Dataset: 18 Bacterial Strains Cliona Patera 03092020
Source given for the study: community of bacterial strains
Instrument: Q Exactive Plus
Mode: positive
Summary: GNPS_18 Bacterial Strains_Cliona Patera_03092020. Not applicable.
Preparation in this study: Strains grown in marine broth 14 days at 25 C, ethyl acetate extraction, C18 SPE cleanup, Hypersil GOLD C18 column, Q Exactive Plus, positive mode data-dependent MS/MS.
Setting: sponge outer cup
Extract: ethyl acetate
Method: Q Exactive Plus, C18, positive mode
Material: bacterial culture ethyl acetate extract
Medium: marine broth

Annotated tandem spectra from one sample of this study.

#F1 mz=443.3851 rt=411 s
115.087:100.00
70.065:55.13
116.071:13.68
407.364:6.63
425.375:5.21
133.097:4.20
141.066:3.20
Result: Likely formula C25H50N2O4 ([M+H]+, ion C25H51N2O4+). Class: Carboxylic acids and derivatives.
Assigned peaks: 425.375 C25H49N2O3+ loss of H2O | 407.364 C25H47N2O2+ loss of 2 H2O | 133.097 C5H13N2O2+ | 116.071 C5H10NO2+ | 115.087 C5H11N2O+ | 70.065 C4H8N+
Structure candidates for C25H50N2O4 [M+H]+, most likely first: CCCCCCCCCCCCCCCCCC(O)CC(=O)NC(CCCN)C(=O)O (in silico) 0.20 | other 0.80

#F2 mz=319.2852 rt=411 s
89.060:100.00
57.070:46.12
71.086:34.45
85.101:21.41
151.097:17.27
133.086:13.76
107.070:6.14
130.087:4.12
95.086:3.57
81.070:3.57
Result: [M+H]+, C18H38O4, CCCCCCCCCCCCOCCOCCOCCO, Triethylene Glycol Monododecyl Ether [level 2] Chain isomers are possible.
Assigned peaks: 151.097 C6H15O4+ | 107.070 C4H11O3+ | 85.101 C6H13+ | 71.086 C5H11+ | 57.070 C4H9+

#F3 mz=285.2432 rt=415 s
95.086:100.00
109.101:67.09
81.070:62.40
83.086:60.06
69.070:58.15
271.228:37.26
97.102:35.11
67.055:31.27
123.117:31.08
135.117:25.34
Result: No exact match. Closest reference: FA 18:2;O ([M+H]+ 297.2424), shifted by -12.0000 (-C). Ion C17H33O3+, neutral C17H32O3. The link is tentative.
Assigned peaks: 135.117 C10H15+ | 123.117 C9H15+ | 109.101 C8H13+ | 97.102 C7H13+ | 95.086 C7H11+ | 83.086 C6H11+ | 81.070 C6H9+ | 69.070 C5H9+ | 67.055 C5H7+

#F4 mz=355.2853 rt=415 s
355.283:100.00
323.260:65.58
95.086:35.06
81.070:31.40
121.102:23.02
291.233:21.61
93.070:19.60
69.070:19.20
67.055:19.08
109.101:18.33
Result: The ion is C21H39O4+.
Assigned peaks: 355.283 precursor | 323.260 C20H35O3+ loss of CH4O | 291.233 C19H31O2+ loss of C2H8O2 | 121.102 C9H13+ | 109.101 C8H13+ | 95.086 C7H11+ | 93.070 C7H9+ | 81.070 C6H9+ | 69.070 C5H9+ | 67.055 C5H7+

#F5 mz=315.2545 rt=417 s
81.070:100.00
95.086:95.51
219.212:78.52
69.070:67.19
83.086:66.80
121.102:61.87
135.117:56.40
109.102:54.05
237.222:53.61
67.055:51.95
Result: Likely formula C18H34O4 ([M+H]+, ion C18H35O4+).
Assigned peaks: 237.222 C16H29O+ loss of C2H6O3 | 219.212 C16H27+ loss of C2H8O4 | 135.117 C10H15+ | 121.102 C9H13+ | 109.102 C8H13+ | 95.086 C7H11+ | 83.086 C6H11+ | 81.070 C6H9+ | 69.070 C5H9+ | 67.055 C5H7+

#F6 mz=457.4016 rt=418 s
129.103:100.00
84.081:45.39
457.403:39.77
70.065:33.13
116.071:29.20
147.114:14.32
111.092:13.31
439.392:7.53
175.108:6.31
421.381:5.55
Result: Likely formula C26H52N2O4 ([M+H]+, ion C26H53N2O4+). Class: Carboxylic acids and derivatives.
Assigned peaks: 457.403 precursor | 439.392 C26H51N2O3+ loss of H2O | 421.381 C26H49N2O2+ loss of 2 H2O | 175.108 C7H15N2O3+ | 147.114 C6H15N2O2+ | 129.103 C6H13N2O+ | 116.071 C5H10NO2+ | 111.092 C6H11N2+ | 84.081 C5H10N+ | 70.065 C4H8N+
Structure candidates for C26H52N2O4 [M+H]+, most likely first: CCCCCCCCCCCCCCCCCC(O)CC(=O)NC(CCCCN)C(=O)O (in silico) 0.13 | CCCCCCCCCCCCCCCCCCC(O)CC(=O)NC(CCCN)C(=O)O (in silico) 0.06 | other 0.81

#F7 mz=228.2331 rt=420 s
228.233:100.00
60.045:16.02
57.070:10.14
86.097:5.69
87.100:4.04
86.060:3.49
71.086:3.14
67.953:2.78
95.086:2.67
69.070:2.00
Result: The ion is C14H30NO+.
Assigned peaks: 228.233 precursor | 95.086 C7H11+ | 86.097 C5H12N+ | 86.060 C4H8NO+ | 71.086 C5H11+ | 69.070 C5H9+ | 60.045 C2H6NO+ | 57.070 C4H9+
Structure candidates for C14H29NO [M+H]+, most likely first: N-dodecylacetamide, CCCCCCCCCCCCNC(C)=O 0.12 | other 0.88

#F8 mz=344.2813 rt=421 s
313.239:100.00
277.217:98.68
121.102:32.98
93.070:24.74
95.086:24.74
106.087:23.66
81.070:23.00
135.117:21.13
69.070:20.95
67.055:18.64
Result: The ion is C19H38NO4+.
Assigned peaks: 313.239 C18H33O4+ loss of CH5N | 277.217 C18H29O2+ loss of CH9NO2 | 135.117 C10H15+ | 121.102 C9H13+ | 95.086 C7H11+ | 93.070 C7H9+ | 81.070 C6H9+ | 69.070 C5H9+ | 67.055 C5H7+

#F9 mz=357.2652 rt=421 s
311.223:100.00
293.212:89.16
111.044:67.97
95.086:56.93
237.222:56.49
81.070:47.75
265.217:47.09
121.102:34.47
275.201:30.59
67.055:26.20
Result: Likely formula C20H36O5 ([M+H]+, ion C20H37O5+).
Assigned peaks: 311.223 C18H31O4+ loss of C2H6O | 293.212 C18H29O3+ loss of C2H8O2 | 275.201 C18H27O2+ loss of C2H10O3 | 265.217 C17H29O2+ loss of C3H8O3 | 237.222 C16H29O+ | 121.102 C9H13+ | 111.044 C6H7O2+ | 95.086 C7H11+ | 81.070 C6H9+ | 67.055 C5H7+

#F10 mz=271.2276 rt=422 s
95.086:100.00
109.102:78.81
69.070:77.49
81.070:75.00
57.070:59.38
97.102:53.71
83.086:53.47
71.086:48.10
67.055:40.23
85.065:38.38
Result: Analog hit: FA 18:2;O | [M+H]+ | delta -26.0157 | -C2H2. Ion C16H31O3+, neutral C16H30O3. Likely change: C2H2 fewer. The scaffold is a hypothesis.
Assigned peaks: 109.102 C8H13+ | 97.102 C7H13+ | 95.086 C7H11+ | 85.065 C5H9O+ | 83.086 C6H11+ | 81.070 C6H9+ | 71.086 C5H11+ | 69.070 C5H9+ | 67.055 C5H7+ | 57.070 C4H9+

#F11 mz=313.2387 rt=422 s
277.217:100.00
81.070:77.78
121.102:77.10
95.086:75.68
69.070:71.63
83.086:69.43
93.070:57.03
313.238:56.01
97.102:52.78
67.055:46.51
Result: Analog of FA 18:2; mass difference +31.9898, +O2. So [M+H]+ of C18H32O4. Likely change: two more oxygens. Treat the relationship as a lead only. Co-elutes with F8, which gives this ion as a fragment: possibly formed in the source.
Assigned peaks: 313.238 precursor | 277.217 C18H29O2+ loss of 2 H2O | 121.102 C9H13+ | 97.102 C7H13+ | 95.086 C7H11+ | 93.070 C7H9+ | 83.086 C6H11+ | 81.070 C6H9+ | 69.070 C5H9+ | 67.055 C5H7+

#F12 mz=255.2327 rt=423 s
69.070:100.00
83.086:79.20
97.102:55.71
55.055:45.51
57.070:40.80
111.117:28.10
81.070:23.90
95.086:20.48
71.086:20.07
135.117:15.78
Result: The ion is C16H31O2+. Class: Fatty Acyls.
Assigned peaks: 135.117 C10H15+ | 111.117 C8H15+ | 97.102 C7H13+ | 95.086 C7H11+ | 83.086 C6H11+ | 81.070 C6H9+ | 71.086 C5H11+ | 69.070 C5H9+ | 57.070 C4H9+ | 55.055 C4H7+

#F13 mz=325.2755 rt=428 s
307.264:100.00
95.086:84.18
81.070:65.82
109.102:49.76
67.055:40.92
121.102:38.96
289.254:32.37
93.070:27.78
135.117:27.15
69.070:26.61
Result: The ion is C20H37O3+.
Assigned peaks: 307.264 C20H35O2+ loss of H2O | 289.254 C20H33O+ loss of 2 H2O | 135.117 C10H15+ | 121.102 C9H13+ | 109.102 C8H13+ | 95.086 C7H11+ | 93.070 C7H9+ | 81.070 C6H9+ | 69.070 C5H9+ | 67.055 C5H7+

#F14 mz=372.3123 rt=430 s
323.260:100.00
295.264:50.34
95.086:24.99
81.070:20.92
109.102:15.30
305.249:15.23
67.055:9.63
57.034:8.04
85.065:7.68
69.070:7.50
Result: Likely formula C21H38O4 ([M+NH4]+, ion C21H42NO4+).
Assigned peaks: 323.260 C20H35O3+ loss of CH7NO | 305.249 C20H33O2+ loss of CH9NO2 | 295.264 C19H35O2+ loss of C2H7NO2 | 109.102 C8H13+ | 95.086 C7H11+ | 85.065 C5H9O+ | 81.070 C6H9+ | 69.070 C5H9+ | 67.055 C5H7+ | 57.034 C3H5O+

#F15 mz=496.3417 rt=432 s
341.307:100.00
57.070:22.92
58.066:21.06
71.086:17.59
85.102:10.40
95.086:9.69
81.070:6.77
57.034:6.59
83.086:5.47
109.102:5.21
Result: Level 4: C24H51NO7P+.
Assigned peaks: 341.307 C21H41O3+ | 109.102 C8H13+ | 95.086 C7H11+ | 85.102 C6H13+ | 83.086 C6H11+ | 81.070 C6H9+ | 71.086 C5H11+ | 58.066 C3H8N+ | 57.070 C4H9+ | 57.034 C3H5O+

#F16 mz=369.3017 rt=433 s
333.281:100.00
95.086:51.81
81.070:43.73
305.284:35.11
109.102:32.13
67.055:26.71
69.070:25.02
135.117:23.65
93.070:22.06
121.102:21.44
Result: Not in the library, but it fragments like Neodihydroprotolichesterinic acid (CC1C(=O)OC(CCCCCCCCCC(C)(C)C)C1C(=O)O) offset by +42.0470 = +C3H6. That gives C22H40O4 ([M+H]+). The link is tentative.
Assigned peaks: 333.281 C22H37O2+ loss of 2 H2O | 305.284 C21H37O+ loss of CH2O2 + H2O | 135.117 C10H15+ | 121.102 C9H13+ | 109.102 C8H13+ | 95.086 C7H11+ | 93.070 C7H9+ | 81.070 C6H9+ | 69.070 C5H9+ | 67.055 C5H7+

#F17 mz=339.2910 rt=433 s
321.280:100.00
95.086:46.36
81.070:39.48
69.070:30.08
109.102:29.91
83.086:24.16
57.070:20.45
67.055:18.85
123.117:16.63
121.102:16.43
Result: The ion is C21H39O3+. Class: Fatty Acyls.
Assigned peaks: 321.280 C21H37O2+ loss of H2O | 123.117 C9H15+ | 121.102 C9H13+ | 109.102 C8H13+ | 95.086 C7H11+ | 83.086 C6H11+ | 81.070 C6H9+ | 69.070 C5H9+ | 67.055 C5H7+ | 57.070 C4H9+

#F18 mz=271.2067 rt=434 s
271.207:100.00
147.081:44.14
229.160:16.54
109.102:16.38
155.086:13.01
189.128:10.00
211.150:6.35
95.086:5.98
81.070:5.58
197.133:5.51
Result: The ion is C19H27O+. Class: Prenol lipids.
Assigned peaks: 271.207 precursor | 229.160 C16H21O+ loss of C3H6 | 197.133 C15H17+ loss of C4H10O | 189.128 C13H17O+ loss of C6H10 | 155.086 C12H11+ | 147.081 C10H11O+ | 109.102 C8H13+ | 95.086 C7H11+ | 81.070 C6H9+
Structure candidates for C19H26O [M+H]+, most likely first: CC(C)c1ccc2c(c1)C(=O)CC1C(C)CCCC21C (in silico) 0.07 | 1,1,4a-trimethyl-7-propan-2-yl-3,4-dihydro-2H-fluoren-9-ol, CC(C)c1ccc2c(c1)C(O)=C1C(C)(C)CCCC12C 0.05 | other 0.88

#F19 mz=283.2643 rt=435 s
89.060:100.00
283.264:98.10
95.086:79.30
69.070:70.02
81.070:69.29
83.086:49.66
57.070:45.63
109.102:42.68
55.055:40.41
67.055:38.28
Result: Likely formula C18H34O2 ([M+H]+, ion C18H35O2+).
Assigned peaks: 283.264 precursor | 109.102 C8H13+ | 95.086 C7H11+ | 83.086 C6H11+ | 81.070 C6H9+ | 69.070 C5H9+ | 67.055 C5H7+ | 57.070 C4H9+ | 55.055 C4H7+

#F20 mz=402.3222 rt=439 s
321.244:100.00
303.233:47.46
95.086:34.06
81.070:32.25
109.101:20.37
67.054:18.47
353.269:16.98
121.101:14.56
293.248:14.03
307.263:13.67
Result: Likely formula C22H40O5 ([M+NH4]+, ion C22H44NO5+).
Assigned peaks: 353.269 C21H37O4+ loss of CH7NO | 321.244 C20H33O3+ loss of C2H11NO2 | 307.263 C20H35O2+ loss of C2H9NO3 | 303.233 C20H31O2+ loss of C2H13NO3 | 293.248 C19H33O2+ | 121.101 C9H13+ | 109.101 C8H13+ | 95.086 C7H11+ | 81.070 C6H9+ | 67.054 C5H7+

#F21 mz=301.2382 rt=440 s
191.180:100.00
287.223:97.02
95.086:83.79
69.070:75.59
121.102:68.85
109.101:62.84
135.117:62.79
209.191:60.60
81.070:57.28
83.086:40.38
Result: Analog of MG 16:1; mass difference -28.0313, -C2H4. Likely C17H32O4, observed as [M+H]+. Reads as C2H4 fewer (chain two carbons shorter). The formula is firmer than the structure.
Assigned peaks: 209.191 C14H25O+ loss of C3H8O3 | 191.180 C14H23+ | 135.117 C10H15+ | 121.102 C9H13+ | 109.101 C8H13+ | 95.086 C7H11+ | 83.086 C6H11+ | 81.070 C6H9+ | 69.070 C5H9+

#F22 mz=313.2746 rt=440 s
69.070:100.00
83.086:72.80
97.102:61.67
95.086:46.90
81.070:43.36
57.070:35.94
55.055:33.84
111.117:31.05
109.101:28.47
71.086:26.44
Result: The ion is C19H37O3+. Class: Fatty Acyls.
Assigned peaks: 111.117 C8H15+ | 109.101 C8H13+ | 97.102 C7H13+ | 95.086 C7H11+ | 83.086 C6H11+ | 81.070 C6H9+ | 71.086 C5H11+ | 69.070 C5H9+ | 57.070 C4H9+ | 55.055 C4H7+

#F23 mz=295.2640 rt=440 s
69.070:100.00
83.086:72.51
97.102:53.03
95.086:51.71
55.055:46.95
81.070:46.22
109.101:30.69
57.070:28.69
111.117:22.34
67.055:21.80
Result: The ion is C19H35O2+. Class: Fatty Acyls.
Assigned peaks: 111.117 C8H15+ | 109.101 C8H13+ | 97.102 C7H13+ | 95.086 C7H11+ | 83.086 C6H11+ | 81.070 C6H9+ | 69.070 C5H9+ | 67.055 C5H7+ | 57.070 C4H9+ | 55.055 C4H7+

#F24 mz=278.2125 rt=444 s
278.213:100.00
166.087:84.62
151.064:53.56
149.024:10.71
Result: Neutral formula C17H27NO2 ([M+H]+); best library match 2-Ethylhexyl 4-(dimethylamino)benzoate, SMILES CCCCC(CC)COC(=O)c1ccc(N(C)C)cc1. The isomer Terbucarb (CNC(=O)Oc1c(C(C)(C)C)cc(C)cc1C(C)(C)C) fits about as well. Compound class: Benzene and substituted derivatives.
Assigned peaks: 278.213 precursor | 166.087 C9H12NO2+ | 151.064 C8H9NO2+•

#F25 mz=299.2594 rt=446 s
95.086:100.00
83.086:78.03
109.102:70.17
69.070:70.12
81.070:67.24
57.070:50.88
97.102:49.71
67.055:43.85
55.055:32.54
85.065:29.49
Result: The ion is C18H35O3+.
Assigned peaks: 109.102 C8H13+ | 97.102 C7H13+ | 95.086 C7H11+ | 85.065 C5H9O+ | 83.086 C6H11+ | 81.070 C6H9+ | 69.070 C5H9+ | 67.055 C5H7+ | 57.070 C4H9+ | 55.055 C4H7+

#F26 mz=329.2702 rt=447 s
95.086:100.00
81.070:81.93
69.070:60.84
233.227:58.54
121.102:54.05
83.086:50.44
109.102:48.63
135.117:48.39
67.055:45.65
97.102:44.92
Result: Likely formula C19H36O4 ([M+H]+, ion C19H37O4+). Class: Fatty Acyls.
Assigned peaks: 233.227 C17H29+ loss of C2H8O4 | 135.117 C10H15+ | 121.102 C9H13+ | 109.102 C8H13+ | 97.102 C7H13+ | 95.086 C7H11+ | 83.086 C6H11+ | 81.070 C6H9+ | 69.070 C5H9+ | 67.055 C5H7+

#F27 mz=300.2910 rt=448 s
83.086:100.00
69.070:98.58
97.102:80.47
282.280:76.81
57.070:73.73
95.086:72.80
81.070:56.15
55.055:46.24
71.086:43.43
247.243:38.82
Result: The ion is C18H38NO2+. Class: Fatty Acyls.
Assigned peaks: 282.280 C18H36NO+ loss of H2O | 247.243 C18H31+ loss of 2 H2O + NH3 | 97.102 C7H13+ | 95.086 C7H11+ | 83.086 C6H11+ | 81.070 C6H9+ | 71.086 C5H11+ | 69.070 C5H9+ | 57.070 C4H9+ | 55.055 C4H7+

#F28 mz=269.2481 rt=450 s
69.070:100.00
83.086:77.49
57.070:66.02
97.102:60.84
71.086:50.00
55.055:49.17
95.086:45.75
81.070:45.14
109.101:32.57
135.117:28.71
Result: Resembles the [M+H]+ spectrum of FA 14:1 (m/z 227.2006); the precursor differs by +C3H6. Formula C17H32O2, [M+H]+. Reads as C3H6 more (longer chain).
Assigned peaks: 135.117 C10H15+ | 109.101 C8H13+ | 97.102 C7H13+ | 95.086 C7H11+ | 83.086 C6H11+ | 81.070 C6H9+ | 71.086 C5H11+ | 69.070 C5H9+ | 57.070 C4H9+ | 55.055 C4H7+

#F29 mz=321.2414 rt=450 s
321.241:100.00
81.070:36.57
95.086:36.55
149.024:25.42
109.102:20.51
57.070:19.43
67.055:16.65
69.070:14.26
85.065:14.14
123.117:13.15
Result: The ion is C20H33O3+.
Assigned peaks: 321.241 precursor | 123.117 C9H15+ | 109.102 C8H13+ | 95.086 C7H11+ | 85.065 C5H9O+ | 81.070 C6H9+ | 69.070 C5H9+ | 67.055 C5H7+ | 57.070 C4H9+

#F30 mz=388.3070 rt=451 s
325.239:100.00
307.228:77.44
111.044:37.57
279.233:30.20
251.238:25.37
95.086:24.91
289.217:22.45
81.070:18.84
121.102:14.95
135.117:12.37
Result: Likely formula C21H38O5 ([M+NH4]+, ion C21H42NO5+).
Assigned peaks: 325.239 C19H33O4+ loss of C2H9NO | 307.228 C19H31O3+ loss of C2H11NO2 | 289.217 C19H29O2+ loss of C2H13NO3 | 279.233 C18H31O2+ | 251.238 C17H31O+ | 135.117 C10H15+ | 121.102 C9H13+ | 111.044 C6H7O2+ | 95.086 C7H11+ | 81.070 C6H9+

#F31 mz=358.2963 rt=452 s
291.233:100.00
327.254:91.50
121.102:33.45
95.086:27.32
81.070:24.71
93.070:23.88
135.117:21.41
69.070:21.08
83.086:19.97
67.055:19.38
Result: The ion is C20H40NO4+.
Assigned peaks: 327.254 C19H35O4+ loss of CH5N | 291.233 C19H31O2+ loss of CH9NO2 | 135.117 C10H15+ | 121.102 C9H13+ | 95.086 C7H11+ | 93.070 C7H9+ | 83.086 C6H11+ | 81.070 C6H9+ | 69.070 C5H9+ | 67.055 C5H7+

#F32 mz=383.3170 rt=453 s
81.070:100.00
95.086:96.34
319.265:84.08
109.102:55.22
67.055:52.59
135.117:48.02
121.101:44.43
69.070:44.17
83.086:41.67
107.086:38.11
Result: Level 3: related to FA 22:1, with +CO2 (+43.9898 Da). So [M+H]+ of C23H42O4. Probably a carboxyl group added; the site is not known. The scaffold is a hypothesis.
Assigned peaks: 135.117 C10H15+ | 121.101 C9H13+ | 109.102 C8H13+ | 107.086 C8H11+ | 95.086 C7H11+ | 83.086 C6H11+ | 81.070 C6H9+ | 69.070 C5H9+ | 67.055 C5H7+

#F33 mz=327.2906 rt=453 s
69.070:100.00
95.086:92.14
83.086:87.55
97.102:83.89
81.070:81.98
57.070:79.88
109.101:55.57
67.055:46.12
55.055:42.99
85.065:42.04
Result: Level 3: related to FA 18:1, with +C2H4O (+44.0262 Da). Formula C20H38O3, [M+H]+. Treat the relationship as a lead only.
Assigned peaks: 109.101 C8H13+ | 97.102 C7H13+ | 95.086 C7H11+ | 85.065 C5H9O+ | 83.086 C6H11+ | 81.070 C6H9+ | 69.070 C5H9+ | 67.055 C5H7+ | 57.070 C4H9+ | 55.055 C4H7+

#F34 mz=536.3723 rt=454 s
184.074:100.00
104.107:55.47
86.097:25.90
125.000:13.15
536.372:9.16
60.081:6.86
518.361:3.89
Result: Lipid: LPC 19:1 (C27H54NO7P, [M+H]+).
Assigned peaks: 536.372 precursor | 184.074 C5H15NO4P+ | 125.000 C2H6O4P+ | 104.107 C5H14NO+ | 86.097 C5H12N+ | 60.081 C3H10N+

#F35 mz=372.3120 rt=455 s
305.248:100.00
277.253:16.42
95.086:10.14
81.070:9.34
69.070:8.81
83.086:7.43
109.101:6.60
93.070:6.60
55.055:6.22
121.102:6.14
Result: Likely formula C21H38O4 ([M+NH4]+, ion C21H42NO4+).
Assigned peaks: 305.248 C20H33O2+ loss of CH9NO2 | 277.253 C19H33O+ loss of C2H9NO3 | 121.102 C9H13+ | 109.101 C8H13+ | 95.086 C7H11+ | 93.070 C7H9+ | 83.086 C6H11+ | 81.070 C6H9+ | 69.070 C5H9+ | 55.055 C4H7+

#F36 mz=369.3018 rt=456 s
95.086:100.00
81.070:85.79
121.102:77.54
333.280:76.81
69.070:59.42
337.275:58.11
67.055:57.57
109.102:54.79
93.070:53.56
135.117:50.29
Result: The ion is C22H41O4+.
Assigned peaks: 337.275 C21H37O3+ loss of CH4O | 333.280 C22H37O2+ loss of 2 H2O | 135.117 C10H15+ | 121.102 C9H13+ | 109.102 C8H13+ | 95.086 C7H11+ | 93.070 C7H9+ | 81.070 C6H9+ | 69.070 C5H9+ | 67.055 C5H7+

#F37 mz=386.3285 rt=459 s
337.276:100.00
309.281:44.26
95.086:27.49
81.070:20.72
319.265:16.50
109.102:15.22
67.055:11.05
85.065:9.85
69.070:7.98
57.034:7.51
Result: Likely formula C22H40O4 ([M+NH4]+, ion C22H44NO4+). Class: Fatty Acyls.
Assigned peaks: 337.276 C21H37O3+ loss of CH7NO | 319.265 C21H35O2+ loss of CH9NO2 | 309.281 C20H37O2+ loss of C2H7NO2 | 109.102 C8H13+ | 95.086 C7H11+ | 85.065 C5H9O+ | 81.070 C6H9+ | 69.070 C5H9+ | 67.055 C5H7+ | 57.034 C3H5O+

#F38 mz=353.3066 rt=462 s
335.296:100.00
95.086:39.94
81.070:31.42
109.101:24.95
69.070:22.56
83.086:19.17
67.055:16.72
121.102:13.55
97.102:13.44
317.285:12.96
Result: The ion is C22H41O3+.
Assigned peaks: 335.296 C22H39O2+ loss of H2O | 317.285 C22H37O+ loss of 2 H2O | 121.102 C9H13+ | 109.101 C8H13+ | 97.102 C7H13+ | 95.086 C7H11+ | 83.086 C6H11+ | 81.070 C6H9+ | 69.070 C5H9+ | 67.055 C5H7+
